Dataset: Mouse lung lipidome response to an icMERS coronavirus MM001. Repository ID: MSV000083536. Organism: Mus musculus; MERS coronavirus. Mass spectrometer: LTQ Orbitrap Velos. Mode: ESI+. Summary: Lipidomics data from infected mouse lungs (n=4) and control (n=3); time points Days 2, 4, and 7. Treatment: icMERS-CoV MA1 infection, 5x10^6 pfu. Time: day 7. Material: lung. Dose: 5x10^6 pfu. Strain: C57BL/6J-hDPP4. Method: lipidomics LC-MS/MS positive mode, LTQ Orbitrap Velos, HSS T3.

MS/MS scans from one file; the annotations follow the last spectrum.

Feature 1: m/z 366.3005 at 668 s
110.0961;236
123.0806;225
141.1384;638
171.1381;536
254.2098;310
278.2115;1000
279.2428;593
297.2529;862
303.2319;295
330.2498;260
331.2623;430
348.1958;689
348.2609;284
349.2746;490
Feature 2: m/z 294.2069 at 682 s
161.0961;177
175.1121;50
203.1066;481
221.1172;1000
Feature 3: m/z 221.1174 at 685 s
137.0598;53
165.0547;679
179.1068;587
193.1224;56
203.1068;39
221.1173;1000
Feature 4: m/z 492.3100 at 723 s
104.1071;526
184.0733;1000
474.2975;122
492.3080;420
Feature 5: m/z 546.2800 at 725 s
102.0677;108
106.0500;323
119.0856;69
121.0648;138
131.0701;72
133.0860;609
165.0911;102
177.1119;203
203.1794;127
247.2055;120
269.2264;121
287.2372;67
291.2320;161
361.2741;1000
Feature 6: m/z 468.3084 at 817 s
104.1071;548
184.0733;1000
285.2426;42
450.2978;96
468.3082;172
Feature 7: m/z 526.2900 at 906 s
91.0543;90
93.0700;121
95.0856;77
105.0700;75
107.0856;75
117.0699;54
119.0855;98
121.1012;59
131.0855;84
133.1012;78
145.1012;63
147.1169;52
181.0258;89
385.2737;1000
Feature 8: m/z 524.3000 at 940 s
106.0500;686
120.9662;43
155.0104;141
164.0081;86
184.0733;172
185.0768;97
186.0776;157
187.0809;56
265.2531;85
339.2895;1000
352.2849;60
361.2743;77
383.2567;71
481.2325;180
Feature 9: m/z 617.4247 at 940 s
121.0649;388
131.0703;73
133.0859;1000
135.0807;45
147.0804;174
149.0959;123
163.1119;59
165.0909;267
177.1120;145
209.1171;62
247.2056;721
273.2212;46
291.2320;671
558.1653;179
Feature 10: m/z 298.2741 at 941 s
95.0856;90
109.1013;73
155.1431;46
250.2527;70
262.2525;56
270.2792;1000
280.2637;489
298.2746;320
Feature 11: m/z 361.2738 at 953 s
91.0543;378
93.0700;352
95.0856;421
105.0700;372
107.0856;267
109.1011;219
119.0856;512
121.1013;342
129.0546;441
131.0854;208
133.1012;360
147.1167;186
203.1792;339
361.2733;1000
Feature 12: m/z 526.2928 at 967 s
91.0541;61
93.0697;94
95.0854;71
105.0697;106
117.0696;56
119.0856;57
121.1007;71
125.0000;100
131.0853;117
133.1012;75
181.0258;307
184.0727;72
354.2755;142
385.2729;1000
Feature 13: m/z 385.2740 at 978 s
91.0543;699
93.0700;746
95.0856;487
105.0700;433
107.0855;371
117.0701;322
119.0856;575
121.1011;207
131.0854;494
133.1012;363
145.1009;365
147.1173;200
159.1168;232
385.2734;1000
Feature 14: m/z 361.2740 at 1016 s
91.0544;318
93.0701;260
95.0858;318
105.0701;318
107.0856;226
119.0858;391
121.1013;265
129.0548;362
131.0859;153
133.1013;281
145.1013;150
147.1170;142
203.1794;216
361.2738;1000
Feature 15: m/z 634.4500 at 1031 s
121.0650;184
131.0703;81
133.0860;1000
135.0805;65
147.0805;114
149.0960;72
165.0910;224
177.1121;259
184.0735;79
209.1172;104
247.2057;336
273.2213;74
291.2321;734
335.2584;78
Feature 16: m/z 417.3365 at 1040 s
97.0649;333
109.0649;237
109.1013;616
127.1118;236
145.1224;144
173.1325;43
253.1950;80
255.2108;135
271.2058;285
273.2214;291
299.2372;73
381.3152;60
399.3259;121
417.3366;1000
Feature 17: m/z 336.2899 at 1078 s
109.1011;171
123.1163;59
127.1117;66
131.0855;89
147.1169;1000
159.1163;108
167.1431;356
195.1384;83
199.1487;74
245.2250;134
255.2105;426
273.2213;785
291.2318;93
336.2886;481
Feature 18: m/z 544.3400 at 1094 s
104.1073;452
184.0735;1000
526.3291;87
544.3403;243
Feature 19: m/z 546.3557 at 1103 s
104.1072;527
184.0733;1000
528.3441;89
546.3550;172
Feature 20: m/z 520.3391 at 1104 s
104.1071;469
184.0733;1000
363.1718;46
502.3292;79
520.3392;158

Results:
1 (366.3005): Ion formula C22H40NO3+; adduct and structure open.
Annotated peaks: 110.0961: C7H12N+; 123.0806: C8H11O+; 171.1381: C10H19O2+; 254.2098: C15H28NO2+; 278.2115: C17H28NO2+; 303.2319: C20H31O2+; 331.2623: C22H35O2+; 349.2746: C22H37O3+
2 (294.2069): Ion formula C17H28NO3+; adduct and structure open. Likely class: Benzene and substituted derivatives.
Annotated peaks: 161.0961: C11H13O+; 175.1121: C12H15O+; 221.1172: C13H17O3+
3 (221.1174): Ion formula C13H17O3+; adduct and structure open.
Annotated peaks: 137.0598: C8H9O2+; 165.0547: C9H9O3+; 179.1068: C11H15O2+; 193.1224: C12H17O2+; 203.1068: C13H15O2+; 221.1173: precursor
4 (492.3100): Lipid: LPC 16:2 (C24H46NO7P, [M+H]+).
Annotated peaks: 104.1071: C5H14NO+; 184.0733: C5H15NO4P+; 474.2975: C24H45NO6P+; 492.3080: precursor
5 (546.2800): Lipid LPS 20:4 (C26H44NO9P, [M+H]+); chains and positions are not fixed.
Annotated peaks: 106.0500: C3H8NO3+; 119.0856: C9H11+; 121.0648: C8H9O+; 131.0701: C6H11O3+; 133.0860: C6H13O3+; 165.0911: C10H13O2+; 177.1119: C8H17O4+; 203.1794: C15H23+; 247.2055: C17H27O+; 269.2264: C20H29+; 287.2372: C20H31O+; 291.2320: C19H31O2+; 361.2741: C23H37O3+
6 (468.3084): lysophosphatidylcholine; LPC 14:0; C22H46NO7P; [M+H]+.
Annotated peaks: 104.1071: C5H14NO+; 184.0733: C5H15NO4P+; 285.2426: C17H33O3+; 450.2978: C22H45NO6P+; 468.3082: precursor
7 (526.2900): Fragments are those of a lysophosphatidylethanolamine. Mass fits LPE 22:6, C27H44NO7P, as [M+H]+. The chain is known only by its carbons and double bonds.
Annotated peaks: 91.0543: C7H7+; 93.0700: C7H9+; 95.0856: C7H11+; 105.0700: C8H9+; 107.0856: C8H11+; 117.0699: C9H9+; 119.0855: C9H11+; 121.1012: C9H13+; 131.0855: C10H11+; 133.1012: C10H13+; 145.1012: C11H13+; 147.1169: C11H15+; 181.0258: C5H10O5P+; 385.2737: C25H37O3+
8 (524.3000): Ion C24H47NO9P+, likely [M+H]+ of C24H46NO9P; structure open. Likely class: Glycerophospholipids.
Annotated peaks: 106.0500: C3H8NO3+; 155.0104: C3H8O5P+; 184.0733: C5H15NO4P+; 186.0776: C8H12NO4+; 265.2531: C18H33O+; 339.2895: C21H39O3+; 352.2849: C21H38NO3+; 361.2743: C23H37O3+; 383.2567: C18H40O6P+
9 (617.4247): Level 3: C33H60O10 | [M+H]+ | Nonoxynol-9 or isomer | CCCCCCCCCc1ccc(OCCOCCOCCOCCOCCOCCOCCOCCOCCO)cc1.
Annotated peaks: 121.0649: C8H9O+; 133.0859: C6H13O3+; 147.0804: C10H11O+; 149.0959: C10H13O+; 165.0909: C10H13O2+; 177.1120: C8H17O4+; 247.2056: C17H27O+; 273.2212: C19H29O+; 291.2320: C19H31O2+
10 (298.2741): Ion formula C18H36NO2+; adduct and structure open.
Annotated peaks: 95.0856: C7H11+; 109.1013: C8H13+; 155.1431: C10H19O+; 250.2527: C17H32N+; 262.2525: C18H32N+; 270.2792: C17H36NO+; 280.2637: C18H34NO+; 298.2746: precursor
11 (361.2738): Ion formula C23H37O3+; adduct and structure open.
Annotated peaks: 91.0543: C7H7+; 93.0700: C7H9+; 95.0856: C7H11+; 105.0700: C8H9+; 107.0856: C8H11+; 109.1011: C8H13+; 119.0856: C9H11+; 121.1013: C9H13+; 129.0546: C6H9O3+; 131.0854: C10H11+; 133.1012: C10H13+; 147.1167: C11H15+; 203.1792: C15H23+; 361.2733: precursor
12 (526.2928): Ion formula C27H45NO7P+; adduct and structure open. Likely class: Glycerophospholipids.
Annotated peaks: 91.0541: C7H7+; 93.0697: C7H9+; 95.0854: C7H11+; 105.0697: C8H9+; 117.0696: C9H9+; 119.0856: C9H11+; 121.1007: C9H13+; 125.0000: C2H6O4P+; 131.0853: C10H11+; 133.1012: C10H13+; 181.0258: C5H10O5P+; 184.0727: C5H15NO4P+; 385.2729: C25H37O3+
13 (385.2740): Ion formula C25H37O3+; adduct and structure open.
Annotated peaks: 91.0543: C7H7+; 93.0700: C7H9+; 95.0856: C7H11+; 105.0700: C8H9+; 107.0855: C8H11+; 117.0701: C9H9+; 119.0856: C9H11+; 121.1011: C9H13+; 131.0854: C10H11+; 133.1012: C10H13+; 145.1009: C11H13+; 147.1173: C11H15+; 159.1168: C12H15+; 385.2734: precursor
14 (361.2740): Ion formula C23H37O3+; adduct and structure open.
Annotated peaks: 91.0544: C7H7+; 93.0701: C7H9+; 95.0858: C7H11+; 105.0701: C8H9+; 107.0856: C8H11+; 119.0858: C9H11+; 121.1013: C9H13+; 129.0548: C6H9O3+; 131.0859: C10H11+; 133.1013: C10H13+; 145.1013: C11H13+; 147.1170: C11H15+; 203.1794: C15H23+; 361.2738: precursor
15 (634.4500): [M+NH4]+ of C33H60O10: Nonoxynol-9, CCCCCCCCCc1ccc(OCCOCCOCCOCCOCCOCCOCCOCCOCCO)cc1, or an isomer much like it. Likely class: Phenol ethers.
Chance of each structure for C33H60O10 [M+NH4]+: Nonoxynol-9, CCCCCCCCCc1ccc(OCCOCCOCCOCCOCCOCCOCCOCCOCCO)cc1, p=26%; CCC(C)CCC(CC)c1ccc(OCCOCCOCCOCCOCCOCCOCCOCCOCCO)cc1, p=7%; CCC(C)CC(C)(CC)c1ccc(OCCOCCOCCOCCOCCOCCOCCOCCOCCO)cc1, p=6%; CCCCCCC(C)(C)c1ccc(OCCOCCOCCOCCOCCOCCOCCOCCOCCO)cc1, p=5%; not listed, p=56%
Annotated peaks: 121.0650: C8H9O+; 131.0703: C6H11O3+; 133.0860: C6H13O3+; 135.0805: C9H11O+; 147.0805: C10H11O+; 149.0960: C10H13O+; 165.0910: C10H13O2+; 177.1121: C8H17O4+; 209.1172: C12H17O3+; 247.2057: C17H27O+; 273.2213: C19H29O+; 291.2321: C19H31O2+; 335.2584: C21H35O3+
16 (417.3365): Ion formula C27H45O3+; adduct and structure open.
Annotated peaks: 97.0649: C6H9O+; 109.0649: C7H9O+; 109.1013: C8H13+; 127.1118: C8H15O+; 145.1224: C8H17O2+; 173.1325: C13H17+; 255.2108: C19H27+; 271.2058: C19H27O+; 273.2214: C19H29O+; 299.2372: C21H31O+; 381.3152: C27H41O+; 399.3259: C27H43O2+; 417.3366: precursor
17 (336.2899): Ion formula C21H38NO2+; adduct and structure open.
Annotated peaks: 109.1011: C8H13+; 123.1163: C9H15+; 127.1117: C8H15O+; 131.0855: C10H11+; 147.1169: C11H15+; 159.1163: C12H15+; 167.1431: C11H19O+; 195.1384: C12H19O2+; 245.2250: C18H29+; 255.2105: C19H27+; 273.2213: C19H29O+; 291.2318: C19H31O2+; 336.2886: precursor
18 (544.3400): [M+H]+ of LPC 20:4, C28H50NO7P (rule-based lipid annotation).
Annotated peaks: 104.1073: C5H14NO+; 184.0735: C5H15NO4P+; 526.3291: C28H49NO6P+; 544.3403: precursor
19 (546.3557): Fragments are those of a lysophosphatidylcholine. Mass fits LPC 20:3, C28H52NO7P, as [M+H]+.
Annotated peaks: 104.1072: C5H14NO+; 184.0733: C5H15NO4P+; 528.3441: C28H51NO6P+; 546.3550: precursor
20 (520.3391): Lipid: LPC 18:2 (C26H50NO7P, [M+H]+). Double-bond position and branching are not determined.
Annotated peaks: 104.1071: C5H14NO+; 184.0733: C5H15NO4P+; 502.3292: C26H49NO6P+; 520.3392: precursor
